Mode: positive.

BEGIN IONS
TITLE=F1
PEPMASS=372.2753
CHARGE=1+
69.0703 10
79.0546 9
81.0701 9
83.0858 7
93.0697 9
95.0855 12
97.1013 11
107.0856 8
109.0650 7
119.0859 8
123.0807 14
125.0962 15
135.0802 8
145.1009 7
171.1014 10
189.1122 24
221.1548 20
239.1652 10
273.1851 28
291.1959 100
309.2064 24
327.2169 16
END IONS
Ion formula C20H38NO5+; adduct and structure open. Another ion of the same compound would help confirm this. (p = 0.91). Elutes at 533 s.
Fragment ions: 327.2169 C18H31O5+; 309.2064 C18H29O4+; 291.1959 C18H27O3+; 273.1851 C18H25O2+; 239.1652 C14H23O3+; 189.1122 C9H17O4+; 171.1014 C9H15O3+; 145.1009 C11H13+; 135.0802 C9H11O+; 125.0962 C8H13O+; 123.0807 C8H11O+; 119.0859 C9H11+; 109.0650 C7H9O+; 107.0856 C8H11+; 97.1013 C7H13+; 95.0855 C7H11+; 93.0697 C7H9+; 83.0858 C6H11+; 81.0701 C6H9+; 79.0546 C6H7+; 69.0703 C5H9+

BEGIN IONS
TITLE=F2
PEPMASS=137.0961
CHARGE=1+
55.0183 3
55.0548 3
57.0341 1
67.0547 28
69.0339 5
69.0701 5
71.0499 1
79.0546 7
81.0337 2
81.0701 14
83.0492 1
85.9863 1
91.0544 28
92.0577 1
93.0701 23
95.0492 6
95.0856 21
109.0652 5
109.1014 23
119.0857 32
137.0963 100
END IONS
Ion formula C9H13O+; adduct and structure open. (p = 0.99). Elutes at 593 s.
Fragment ions: 137.0963 C9H13O+ precursor; 119.0857 C9H11+; 109.1014 C8H13+; 109.0652 C7H9O+; 95.0856 C7H11+; 95.0492 C6H7O+; 93.0701 C7H9+; 91.0544 C7H7+; 81.0701 C6H9+; 81.0337 C5H5O+; 79.0546 C6H7+; 69.0701 C5H9+; 69.0339 C4H5O+; 67.0547 C5H7+; 57.0341 C3H5O+; 55.0548 C4H7+; 55.0183 C3H3O+

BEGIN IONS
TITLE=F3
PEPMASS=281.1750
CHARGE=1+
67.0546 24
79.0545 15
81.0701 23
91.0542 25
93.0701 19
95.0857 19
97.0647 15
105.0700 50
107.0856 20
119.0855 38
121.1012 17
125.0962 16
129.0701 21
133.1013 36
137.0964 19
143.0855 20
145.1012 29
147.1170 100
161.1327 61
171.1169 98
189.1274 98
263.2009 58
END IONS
Ion formula C16H25O4+; adduct and structure open. (p = 1.00). Elutes at 507 s.
Candidates for C16H24O4 [M+H]+, with the chance of each: 0.07 CC1CCCC=CC2CC(O)CC2C(O)C=CC(=O)O1; 0.93 none of these
Fragment ions: 189.1274 C13H17O+; 171.1169 C13H15+; 161.1327 C12H17+; 147.1170 C11H15+; 145.1012 C11H13+; 143.0855 C11H11+; 137.0964 C9H13O+; 133.1013 C10H13+; 129.0701 C10H9+; 125.0962 C8H13O+; 121.1012 C9H13+; 119.0855 C9H11+; 107.0856 C8H11+; 105.0700 C8H9+; 97.0647 C6H9O+; 95.0857 C7H11+; 93.0701 C7H9+; 91.0542 C7H7+; 81.0701 C6H9+; 79.0545 C6H7+; 67.0546 C5H7+

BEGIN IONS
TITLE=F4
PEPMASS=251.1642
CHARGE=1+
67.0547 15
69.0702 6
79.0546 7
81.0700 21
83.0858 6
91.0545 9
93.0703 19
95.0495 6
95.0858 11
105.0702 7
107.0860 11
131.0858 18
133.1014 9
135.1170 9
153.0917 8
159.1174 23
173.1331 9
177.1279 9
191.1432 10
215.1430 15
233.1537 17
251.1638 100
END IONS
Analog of 7alpha-Hydroxydehydrocostus lactone (C=C1CCC2(O)C(=C)C(=O)OC2C2C(=C)CCC12); mass difference +4.0313, +H4. Ion C15H23O3+, neutral C15H22O3. The link is tentative. Elutes at 514 s.
Fragment ions: 251.1638 C15H23O3+ precursor; 233.1537 C15H21O2+; 215.1430 C15H19O+; 191.1432 C13H19O+; 177.1279 C12H17O+; 173.1331 C13H17+; 159.1174 C12H15+; 135.1170 C10H15+; 133.1014 C10H13+; 131.0858 C10H11+; 107.0860 C8H11+; 105.0702 C8H9+; 95.0858 C7H11+; 95.0495 C6H7O+; 93.0703 C7H9+; 91.0545 C7H7+; 83.0858 C6H11+; 81.0700 C6H9+; 79.0546 C6H7+; 69.0702 C5H9+; 67.0547 C5H7+

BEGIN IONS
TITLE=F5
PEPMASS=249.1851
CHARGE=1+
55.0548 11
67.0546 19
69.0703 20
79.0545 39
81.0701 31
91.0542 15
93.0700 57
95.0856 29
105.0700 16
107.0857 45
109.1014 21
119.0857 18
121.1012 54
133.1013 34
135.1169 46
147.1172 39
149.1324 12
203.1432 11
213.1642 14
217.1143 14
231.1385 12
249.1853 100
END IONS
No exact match. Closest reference: FA 18:3;O ([M+H-H2O]+ 277.2162), shifted by -28.0313 (-C2H4). Ion formula C16H25O2+. Treat the relationship as a lead only. Elutes at 662 s.
Fragment ions: 249.1853 C16H25O2+ precursor; 213.1642 C16H21+; 149.1324 C11H17+; 147.1172 C11H15+; 135.1169 C10H15+; 133.1013 C10H13+; 121.1012 C9H13+; 119.0857 C9H11+; 109.1014 C8H13+; 107.0857 C8H11+; 105.0700 C8H9+; 95.0856 C7H11+; 93.0700 C7H9+; 91.0542 C7H7+; 81.0701 C6H9+; 79.0545 C6H7+; 69.0703 C5H9+; 67.0546 C5H7+; 55.0548 C4H7+

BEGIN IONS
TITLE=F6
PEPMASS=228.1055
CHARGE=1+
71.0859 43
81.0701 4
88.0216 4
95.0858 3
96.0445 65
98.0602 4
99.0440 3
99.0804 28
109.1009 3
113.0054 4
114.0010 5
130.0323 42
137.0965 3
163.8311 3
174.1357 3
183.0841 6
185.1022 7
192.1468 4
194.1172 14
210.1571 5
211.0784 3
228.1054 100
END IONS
Ion formula C11H18NO2S+; adduct and structure open. (p = 0.97). Elutes at 565 s.
Fragment ions: 228.1054 C11H18NO2S+ precursor; 211.0784 C11H15O2S+; 194.1172 C11H16NO2+; 183.0841 C10H15OS+; 137.0965 C9H13O+; 130.0323 C5H8NOS+; 114.0010 C4H4NOS+; 113.0054 C5H5OS+; 109.1009 C8H13+; 99.0804 C6H11O+; 99.0440 C5H7O2+; 98.0602 C5H8NO+; 96.0445 C5H6NO+; 95.0858 C7H11+; 88.0216 C3H6NS+; 81.0701 C6H9+; 71.0859 C5H11+

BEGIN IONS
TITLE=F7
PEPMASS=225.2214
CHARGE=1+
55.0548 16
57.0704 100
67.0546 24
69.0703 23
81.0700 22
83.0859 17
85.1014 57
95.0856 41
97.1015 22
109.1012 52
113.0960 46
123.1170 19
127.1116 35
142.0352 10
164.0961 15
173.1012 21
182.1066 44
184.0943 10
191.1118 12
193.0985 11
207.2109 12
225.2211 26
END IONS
Ion formula C15H29O+; adduct and structure open. (p = 0.99). Elutes at 648 s.
Fragment ions: 225.2211 C15H29O+ precursor; 207.2109 C15H27+; 127.1116 C8H15O+; 123.1170 C9H15+; 113.0960 C7H13O+; 109.1012 C8H13+; 97.1015 C7H13+; 95.0856 C7H11+; 85.1014 C6H13+; 83.0859 C6H11+; 81.0700 C6H9+; 69.0703 C5H9+; 67.0546 C5H7+; 57.0704 C4H9+; 55.0548 C4H7+

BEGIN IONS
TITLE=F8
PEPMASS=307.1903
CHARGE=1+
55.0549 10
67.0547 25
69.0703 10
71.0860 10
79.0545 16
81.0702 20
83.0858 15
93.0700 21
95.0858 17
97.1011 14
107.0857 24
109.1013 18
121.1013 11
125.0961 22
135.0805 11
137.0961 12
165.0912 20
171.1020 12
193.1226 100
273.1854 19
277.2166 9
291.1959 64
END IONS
Ion formula C18H27O4+; adduct and structure open. (p = 0.96). Elutes at 608 s.
Fragment ions: 193.1226 C12H17O2+; 171.1020 C9H15O3+; 165.0912 C10H13O2+; 137.0961 C9H13O+; 135.0805 C9H11O+; 125.0961 C8H13O+; 121.1013 C9H13+; 109.1013 C8H13+; 107.0857 C8H11+; 97.1011 C7H13+; 95.0858 C7H11+; 93.0700 C7H9+; 83.0858 C6H11+; 81.0702 C6H9+; 79.0545 C6H7+; 71.0860 C5H11+; 69.0703 C5H9+; 67.0547 C5H7+; 55.0549 C4H7+

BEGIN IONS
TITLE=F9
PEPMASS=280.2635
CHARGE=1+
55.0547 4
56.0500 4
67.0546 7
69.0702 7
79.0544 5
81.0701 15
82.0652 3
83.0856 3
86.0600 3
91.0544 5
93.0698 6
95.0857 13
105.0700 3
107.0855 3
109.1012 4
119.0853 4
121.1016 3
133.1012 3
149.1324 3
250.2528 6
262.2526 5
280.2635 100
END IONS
Ion formula C18H34NO+; adduct and structure open. (p = 0.99). Elutes at 580 s.
Fragment ions: 280.2635 C18H34NO+ precursor; 262.2526 C18H32N+; 250.2528 C17H32N+; 149.1324 C11H17+; 133.1012 C10H13+; 121.1016 C9H13+; 119.0853 C9H11+; 109.1012 C8H13+; 107.0855 C8H11+; 105.0700 C8H9+; 95.0857 C7H11+; 93.0698 C7H9+; 91.0544 C7H7+; 86.0600 C4H8NO+; 83.0856 C6H11+; 82.0652 C5H8N+; 81.0701 C6H9+; 79.0544 C6H7+; 69.0702 C5H9+; 67.0546 C5H7+; 56.0500 C3H6N+; 55.0547 C4H7+

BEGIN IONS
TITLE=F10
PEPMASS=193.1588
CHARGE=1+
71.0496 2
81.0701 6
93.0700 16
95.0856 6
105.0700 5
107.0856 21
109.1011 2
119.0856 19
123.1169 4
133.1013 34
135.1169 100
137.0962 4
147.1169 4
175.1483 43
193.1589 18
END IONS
Likely formula C13H20O ([M+H]+, ion C13H21O+). (p = 0.79). Elutes at 513 s.
Candidates for C13H20O [M+H]+, with the chance of each: 0.10 Ionone, CC(=O)C=CC1C(C)=CCCC1(C)C; 0.05 1-(3-methyl-6-prop-1-en-2-ylcyclohex-2-en-1-yl)propan-2-one, C=C(C)C1CCC(C)=CC1CC(C)=O; 0.04 pseudoionone, CC(=O)C=CC=C(C)CCC=C(C)C; 0.81 none of these
Fragment ions: 193.1589 C13H21O+ precursor; 175.1483 C13H19+; 147.1169 C11H15+; 135.1169 C10H15+; 133.1013 C10H13+; 123.1169 C9H15+; 119.0856 C9H11+; 107.0856 C8H11+; 105.0700 C8H9+; 95.0856 C7H11+; 93.0700 C7H9+; 81.0701 C6H9+

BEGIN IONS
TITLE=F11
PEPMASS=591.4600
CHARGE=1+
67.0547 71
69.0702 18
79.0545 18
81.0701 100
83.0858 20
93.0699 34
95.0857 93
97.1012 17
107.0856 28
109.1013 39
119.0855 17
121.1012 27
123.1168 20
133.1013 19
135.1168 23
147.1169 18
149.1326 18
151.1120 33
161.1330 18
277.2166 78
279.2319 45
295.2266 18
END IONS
Ion formula C36H63O6+; adduct and structure open. (p = 0.99). Elutes at 676 s.
Fragment ions: 295.2266 C18H31O3+; 279.2319 C18H31O2+; 277.2166 C18H29O2+; 161.1330 C12H17+; 151.1120 C10H15O+; 149.1326 C11H17+; 147.1169 C11H15+; 135.1168 C10H15+; 133.1013 C10H13+; 123.1168 C9H15+; 121.1012 C9H13+; 119.0855 C9H11+; 109.1013 C8H13+; 107.0856 C8H11+; 97.1012 C7H13+; 95.0857 C7H11+; 93.0699 C7H9+; 83.0858 C6H11+; 81.0701 C6H9+; 79.0545 C6H7+; 69.0702 C5H9+; 67.0547 C5H7+

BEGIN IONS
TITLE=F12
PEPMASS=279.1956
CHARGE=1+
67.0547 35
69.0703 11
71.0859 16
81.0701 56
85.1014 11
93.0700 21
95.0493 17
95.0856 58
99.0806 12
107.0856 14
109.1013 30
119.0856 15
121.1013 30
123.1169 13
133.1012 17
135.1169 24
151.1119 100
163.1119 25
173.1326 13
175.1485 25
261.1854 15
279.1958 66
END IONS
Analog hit: FA 18:3;O | [M+H]+ | delta -16.0313 | -CH4. That gives C17H26O3 ([M+H]+). Treat the relationship as a lead only. Elutes at 646 s.
Fragment ions: 279.1958 C17H27O3+ precursor; 261.1854 C17H25O2+; 163.1119 C11H15O+; 151.1119 C10H15O+; 135.1169 C10H15+; 133.1012 C10H13+; 123.1169 C9H15+; 121.1013 C9H13+; 119.0856 C9H11+; 109.1013 C8H13+; 107.0856 C8H11+; 99.0806 C6H11O+; 95.0856 C7H11+; 95.0493 C6H7O+; 93.0700 C7H9+; 85.1014 C6H13+; 81.0701 C6H9+; 71.0859 C5H11+; 69.0703 C5H9+; 67.0547 C5H7+

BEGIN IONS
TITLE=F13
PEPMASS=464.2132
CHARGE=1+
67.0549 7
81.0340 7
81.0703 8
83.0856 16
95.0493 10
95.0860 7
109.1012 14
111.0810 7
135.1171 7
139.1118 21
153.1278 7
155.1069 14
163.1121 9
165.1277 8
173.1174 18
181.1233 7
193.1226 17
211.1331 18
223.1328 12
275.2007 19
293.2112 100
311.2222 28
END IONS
Best formula C20H30O11 as [M+NH4]+; not identified further. Elutes at 573 s.
Fragment ions: 311.2222 C18H31O4+; 293.2112 C18H29O3+; 275.2007 C18H27O2+; 223.1328 C13H19O3+; 211.1331 C12H19O3+; 193.1226 C12H17O2+; 181.1233 C11H17O2+; 173.1174 C9H17O3+; 165.1277 C11H17O+; 163.1121 C11H15O+; 155.1069 C9H15O2+; 153.1278 C10H17O+; 139.1118 C9H15O+; 135.1171 C10H15+; 111.0810 C7H11O+; 109.1012 C8H13+; 95.0860 C7H11+; 95.0493 C6H7O+; 83.0856 C6H11+; 81.0703 C6H9+; 81.0340 C5H5O+; 67.0549 C5H7+

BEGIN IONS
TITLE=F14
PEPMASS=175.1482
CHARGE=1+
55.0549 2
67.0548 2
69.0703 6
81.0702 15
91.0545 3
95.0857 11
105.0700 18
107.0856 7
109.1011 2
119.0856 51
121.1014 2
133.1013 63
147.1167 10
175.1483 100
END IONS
Ion formula C13H19+; adduct and structure open. (p = 1.00) Possibly an in-source product of F10. Elutes at 515 s.
Fragment ions: 175.1483 C13H19+ precursor; 147.1167 C11H15+; 133.1013 C10H13+; 119.0856 C9H11+; 107.0856 C8H11+; 105.0700 C8H9+; 95.0857 C7H11+; 91.0545 C7H7+; 81.0702 C6H9+; 69.0703 C5H9+

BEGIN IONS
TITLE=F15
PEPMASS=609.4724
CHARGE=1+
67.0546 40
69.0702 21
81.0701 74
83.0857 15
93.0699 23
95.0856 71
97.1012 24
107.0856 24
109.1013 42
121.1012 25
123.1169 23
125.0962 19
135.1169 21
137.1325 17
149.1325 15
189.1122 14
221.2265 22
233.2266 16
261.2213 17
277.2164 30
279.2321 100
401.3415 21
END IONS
Ion formula C36H65O7+; adduct and structure open. Another ion of the same compound would help confirm this. (p = 0.91). Elutes at 675 s.
Fragment ions: 401.3415 C27H45O2+; 279.2321 C18H31O2+; 277.2164 C18H29O2+; 261.2213 C18H29O+; 233.2266 C17H29+; 221.2265 C16H29+; 189.1122 C9H17O4+; 149.1325 C11H17+; 137.1325 C10H17+; 135.1169 C10H15+; 125.0962 C8H13O+; 123.1169 C9H15+; 121.1012 C9H13+; 109.1013 C8H13+; 107.0856 C8H11+; 97.1012 C7H13+; 95.0856 C7H11+; 93.0699 C7H9+; 83.0857 C6H11+; 81.0701 C6H9+; 69.0702 C5H9+; 67.0546 C5H7+

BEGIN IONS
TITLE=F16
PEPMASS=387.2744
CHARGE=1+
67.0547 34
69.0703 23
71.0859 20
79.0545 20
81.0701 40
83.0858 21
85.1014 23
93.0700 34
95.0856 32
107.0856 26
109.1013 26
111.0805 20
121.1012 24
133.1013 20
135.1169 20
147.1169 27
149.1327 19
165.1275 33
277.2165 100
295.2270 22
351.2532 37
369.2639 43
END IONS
Likely formula C21H38O6 ([M+H]+, ion C21H39O6+). (p = 0.77). Elutes at 517 s.
Fragment ions: 369.2639 C21H37O5+; 351.2532 C21H35O4+; 295.2270 C18H31O3+; 277.2165 C18H29O2+; 165.1275 C11H17O+; 149.1327 C11H17+; 147.1169 C11H15+; 135.1169 C10H15+; 133.1013 C10H13+; 121.1012 C9H13+; 111.0805 C7H11O+; 109.1013 C8H13+; 107.0856 C8H11+; 95.0856 C7H11+; 93.0700 C7H9+; 85.1014 C6H13+; 83.0858 C6H11+; 81.0701 C6H9+; 79.0545 C6H7+; 71.0859 C5H11+; 69.0703 C5H9+; 67.0547 C5H7+

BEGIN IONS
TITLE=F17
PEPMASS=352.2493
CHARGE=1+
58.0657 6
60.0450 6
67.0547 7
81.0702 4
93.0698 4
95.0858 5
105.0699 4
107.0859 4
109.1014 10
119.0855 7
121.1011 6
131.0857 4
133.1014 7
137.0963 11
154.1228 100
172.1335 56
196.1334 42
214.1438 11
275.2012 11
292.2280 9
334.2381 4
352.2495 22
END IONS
Tentative composition C20H34NO4+. Another ion of the same compound would help confirm this. (p = 0.50). Elutes at 658 s.
Fragment ions: 352.2495 C20H34NO4+ precursor; 292.2280 C18H30NO2+; 275.2012 C18H27O2+; 214.1438 C11H20NO3+; 196.1334 C11H18NO2+; 172.1335 C9H18NO2+; 154.1228 C9H16NO+; 137.0963 C9H13O+; 133.1014 C10H13+; 131.0857 C10H11+; 121.1011 C9H13+; 119.0855 C9H11+; 109.1014 C8H13+; 105.0699 C8H9+; 95.0858 C7H11+; 93.0698 C7H9+; 81.0702 C6H9+; 67.0547 C5H7+; 60.0450 C2H6NO+; 58.0657 C3H8N+

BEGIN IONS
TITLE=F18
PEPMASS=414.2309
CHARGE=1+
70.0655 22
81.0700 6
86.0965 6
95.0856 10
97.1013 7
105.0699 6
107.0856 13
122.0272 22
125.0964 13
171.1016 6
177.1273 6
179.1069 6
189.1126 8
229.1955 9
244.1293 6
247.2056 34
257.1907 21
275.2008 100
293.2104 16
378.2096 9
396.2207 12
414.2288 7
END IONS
Likely formula C21H35NO5S ([M+H]+, ion C21H36NO5S+). (p = 0.78). Elutes at 510 s.
Fragment ions: 414.2288 C21H36NO5S+ precursor; 396.2207 C21H34NO4S+; 378.2096 C21H32NO3S+; 293.2104 C18H29O3+; 275.2008 C18H27O2+; 257.1907 C18H25O+; 247.2056 C17H27O+; 229.1955 C17H25+; 189.1126 C9H17O4+; 179.1069 C11H15O2+; 177.1273 C12H17O+; 171.1016 C9H15O3+; 125.0964 C8H13O+; 122.0272 C3H8NO2S+; 107.0856 C8H11+; 105.0699 C8H9+; 97.1013 C7H13+; 95.0856 C7H11+; 86.0965 C5H12N+; 81.0700 C6H9+; 70.0655 C4H8N+

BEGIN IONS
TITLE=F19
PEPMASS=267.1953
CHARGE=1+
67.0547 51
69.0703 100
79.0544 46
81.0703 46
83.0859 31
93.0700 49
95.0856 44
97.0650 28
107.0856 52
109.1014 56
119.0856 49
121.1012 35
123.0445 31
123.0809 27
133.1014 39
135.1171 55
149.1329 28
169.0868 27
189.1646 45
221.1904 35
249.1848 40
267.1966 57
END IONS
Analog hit: FA 18:2;O | [M+H]+ | delta -30.0470 | -C2H6. So [M+H]+ of C16H26O3. The scaffold is a hypothesis. Elutes at 667 s.
Fragment ions: 267.1966 C16H27O3+ precursor; 249.1848 C16H25O2+; 149.1329 C11H17+; 135.1171 C10H15+; 133.1014 C10H13+; 123.0809 C8H11O+; 121.1012 C9H13+; 119.0856 C9H11+; 109.1014 C8H13+; 107.0856 C8H11+; 97.0650 C6H9O+; 95.0856 C7H11+; 93.0700 C7H9+; 83.0859 C6H11+; 81.0703 C6H9+; 79.0544 C6H7+; 69.0703 C5H9+; 67.0547 C5H7+

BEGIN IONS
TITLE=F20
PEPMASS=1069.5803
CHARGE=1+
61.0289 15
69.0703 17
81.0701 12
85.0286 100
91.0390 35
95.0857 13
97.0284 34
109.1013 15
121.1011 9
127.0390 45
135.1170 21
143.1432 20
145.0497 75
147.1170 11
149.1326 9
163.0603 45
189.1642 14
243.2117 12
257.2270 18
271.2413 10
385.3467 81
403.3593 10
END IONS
Likely formula C51H88O23 ([M+H]+, ion C51H89O23+). Likely class: Steroids and steroid derivatives. (p = 0.91). Elutes at 492 s.
Fragment ions: 385.3467 C27H45O+; 271.2413 C20H31+; 257.2270 C19H29+; 243.2117 C18H27+; 189.1642 C14H21+; 163.0603 C6H11O5+; 149.1326 C11H17+; 147.1170 C11H15+; 145.0497 C6H9O4+; 143.1432 C9H19O+; 135.1170 C10H15+; 127.0390 C6H7O3+; 121.1011 C9H13+; 109.1013 C8H13+; 97.0284 C5H5O2+; 95.0857 C7H11+; 91.0390 C3H7O3+; 85.0286 C4H5O2+; 81.0701 C6H9+; 69.0703 C5H9+; 61.0289 C2H5O2+

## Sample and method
Source given for the study: 818|Bacteroides thetaiotaomicron
Instrument: Q Exactive
Preparation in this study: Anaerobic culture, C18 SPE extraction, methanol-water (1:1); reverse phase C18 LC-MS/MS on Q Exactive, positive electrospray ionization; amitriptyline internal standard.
This injection: treatment: Tomato extract; extract: C18 SPE, methanol-water (1:1); method: C18 reverse phase, positive mode, Q Exactive; time: 72 h; medium: PSB
Title: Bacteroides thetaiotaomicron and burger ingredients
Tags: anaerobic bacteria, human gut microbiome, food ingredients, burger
